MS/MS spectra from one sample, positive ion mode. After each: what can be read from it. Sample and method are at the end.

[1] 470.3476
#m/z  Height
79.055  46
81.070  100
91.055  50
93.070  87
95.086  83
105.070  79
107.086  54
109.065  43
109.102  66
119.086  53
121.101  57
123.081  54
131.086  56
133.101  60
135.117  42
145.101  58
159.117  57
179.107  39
Ion C26H48NO6+, likely [M+NH4]+ of C26H44O6; structure open. It comes off at 7.5 min.
Peak assignments: 79.055 = C6H7+; 81.070 = C6H9+; 91.055 = C7H7+; 93.070 = C7H9+; 95.086 = C7H11+; 105.070 = C8H9+; 107.086 = C8H11+; 109.065 = C7H9O+; 109.102 = C8H13+; 119.086 = C9H11+; 123.081 = C8H11O+; 131.086 = C10H11+; 135.117 = C10H15+; 159.117 = C12H15+; 179.107 = C11H15O2+

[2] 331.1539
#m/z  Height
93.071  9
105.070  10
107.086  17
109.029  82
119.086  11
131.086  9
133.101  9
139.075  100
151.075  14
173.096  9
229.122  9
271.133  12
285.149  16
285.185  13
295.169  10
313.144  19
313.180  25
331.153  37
The ion is C19H23O5+. It comes off at 7.4 min.
Peak assignments: 93.071 = C7H9+; 105.070 = C8H9+; 107.086 = C8H11+; 109.029 = C6H5O2+; 119.086 = C9H11+; 131.086 = C10H11+; 139.075 = C8H11O2+; 151.075 = C9H11O2+; 173.096 = C12H13O+; 271.133 = C17H19O3+ (C2H4O2 lost); 285.149 = C18H21O3+ (CH2O2 lost); 313.144 = C19H21O4+ (H2O lost); 331.153 = precursor

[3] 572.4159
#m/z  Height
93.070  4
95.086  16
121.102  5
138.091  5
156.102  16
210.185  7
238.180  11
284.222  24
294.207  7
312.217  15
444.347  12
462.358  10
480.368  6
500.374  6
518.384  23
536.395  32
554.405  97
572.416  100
Ion C31H58NO8+, likely [M+H]+ of C31H57NO8; structure open. It comes off at 7.5 min.
Peak assignments: 93.070 = C7H9+; 95.086 = C7H11+; 138.091 = C8H12NO+; 156.102 = C8H14NO2+; 210.185 = C13H24NO+; 238.180 = C14H24NO2+; 284.222 = C16H30NO3+; 294.207 = C17H28NO3+; 312.217 = C17H30NO4+; 444.347 = C28H46NO3+; 462.358 = C28H48NO4+; 500.374 = C31H50NO4+ (H8O4 lost); 518.384 = C31H52NO5+ (3 H2O lost); 536.395 = C31H54NO6+ (2 H2O lost); 554.405 = C31H56NO7+ (H2O lost); 572.416 = precursor

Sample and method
Source given for the study: environmental samples
Acquired on: Q Exactive
Preparation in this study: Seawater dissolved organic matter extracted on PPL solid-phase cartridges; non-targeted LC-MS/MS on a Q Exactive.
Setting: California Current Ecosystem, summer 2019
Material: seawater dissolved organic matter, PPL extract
Extract: PPL solid-phase extraction
Study: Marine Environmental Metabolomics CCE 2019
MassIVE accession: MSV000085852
